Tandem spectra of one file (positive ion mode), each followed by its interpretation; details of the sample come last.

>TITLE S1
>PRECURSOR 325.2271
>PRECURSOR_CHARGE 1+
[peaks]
176.1067 / 100 C11H14NO+, 325.2269 / 79 C21H29N2O+ (precursor), 177.1103 / 6, 133.0885 / 2, 120.0809 / 2, 148.1120 / 2
216.1631 / 2, 105.0701 / 1
END
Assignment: The ion is C21H29N2O+. Likely class: Benzene and substituted derivatives. Estimated probability 0.93. Retention time: 7.8 min. CE 40.

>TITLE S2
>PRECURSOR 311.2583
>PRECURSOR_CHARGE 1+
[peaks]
279.2315 / 100 C18H31O2+ loss of CH4O, 225.0429 / 56, 69.0704 / 52 C5H9+, 81.0704 / 45 C6H9+, 95.0860 / 43 C7H11+, 215.8442 / 39
83.0860 / 35 C6H11+, 107.0856 / 33 C8H11+, 55.0550 / 30 C4H7+, 93.0702 / 29 C7H9+, 153.1274 / 26 C10H17O+, 55.0186 / 25 C3H3O+
109.1012 / 24 C8H13+, 67.0547 / 24 C5H7+, 202.0609 / 23, 121.1013 / 22 C9H13+, 227.0226 / 22, 142.9383 / 22
91.0580 / 22, 73.0474 / 22, 79.0548 / 21 C6H7+, 107.0527 / 21, 135.1168 / 20 C10H15+, 84.9602 / 19
233.2270 / 18 C17H29+ loss of C2H6O3, 57.0705 / 17 C4H9+, 279.1726 / 16, 121.0647 / 15 C8H9O+
END
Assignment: The ion is C19H35O3+. Estimated probability 0.99. Retention time: 7.7 min. CE 40.

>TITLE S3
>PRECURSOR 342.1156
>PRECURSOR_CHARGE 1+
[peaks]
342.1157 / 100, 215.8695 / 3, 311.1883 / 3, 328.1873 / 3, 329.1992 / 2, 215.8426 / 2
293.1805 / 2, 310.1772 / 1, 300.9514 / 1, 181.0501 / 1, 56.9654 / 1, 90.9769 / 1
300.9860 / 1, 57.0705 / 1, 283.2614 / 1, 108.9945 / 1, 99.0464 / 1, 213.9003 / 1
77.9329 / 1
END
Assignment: Not annotated. Retention time: 7.8 min. CE 40.

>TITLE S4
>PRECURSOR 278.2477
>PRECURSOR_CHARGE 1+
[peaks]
81.0704 / 100 C6H9+, 278.2479 / 98 C18H32NO+ (precursor), 261.2213 / 88 C18H29O+ loss of NH3, 95.0860 / 87 C7H11+, 67.0549 / 70 C5H7+, 109.1015 / 53 C8H13+
243.2109 / 37 C18H27+ loss of H2O + NH3, 93.0703 / 34 C7H9+, 121.1013 / 30 C9H13+, 123.1170 / 29 C9H15+, 107.0858 / 24 C8H11+, 135.1169 / 23 C10H15+
79.0548 / 21 C6H7+, 163.1482 / 19 C12H19+, 149.1325 / 18 C11H17+, 69.0706 / 17 C5H9+, 137.1325 / 14 C10H17+, 55.0550 / 14 C4H7+
131.0854 / 13 C10H11+, 149.0232 / 13, 173.1327 / 12, 147.1170 / 12 C11H15+, 232.9288 / 12, 177.1637 / 12 C13H21+
145.1011 / 12 C11H13+, 187.1480 / 11, 83.0860 / 11 C6H11+, 119.0857 / 11 C9H11+
END
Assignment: The ion is C18H32NO+. Likely class: Fatty Acyls. Estimated probability 0.98. Retention time: 7.7 min. CE 40.

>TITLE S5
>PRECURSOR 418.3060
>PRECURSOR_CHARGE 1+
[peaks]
110.0715 / 100 C5H8N3+, 418.3049 / 52 C24H40N3O3+ (precursor), 156.0768 / 46 C6H10N3O2+, 90.9771 / 16, 350.8921 / 12, 282.9051 / 6
95.0610 / 5 C5H7N2+, 215.8814 / 5, 83.0610 / 4 C4H7N2+, 215.9079 / 4, 93.0451 / 4 C5H5N2+, 372.3014 / 3
387.2495 / 3, 288.9217 / 3, 220.9359 / 3, 369.2405 / 2, 81.0704 / 2 C6H9+, 86.0969 / 2
300.9776 / 2, 67.0549 / 2 C5H7+, 400.2930 / 2, 279.1562 / 2, 319.1959 / 2, 335.1878 / 2
337.2068 / 2, 111.0752 / 2, 95.0858 / 1 C7H11+, 386.2752 / 1
END
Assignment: Tentative: *NC(Cc1ncc[nH]1)C(=O)O with * = one 18:2 acyl chain (C24H39N3O3, [M+H]+). Could also be FA 18:2 amide of histidine. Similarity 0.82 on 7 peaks. Retention time: 7.8 min. CE 40.

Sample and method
Sample origin: Triticum aestivum
MS platform: Thermo Q Exactive HF-X Orbitrap
Run details: extract: 80% methanol; strain: Zhoumai 22; method: positive polarity, C18; material: grain; chromatography: Reversed phase; Thermo Hypersil GOLD C18 (100 x 2.1mm, 1.9um); sample source: wheat grains
Title: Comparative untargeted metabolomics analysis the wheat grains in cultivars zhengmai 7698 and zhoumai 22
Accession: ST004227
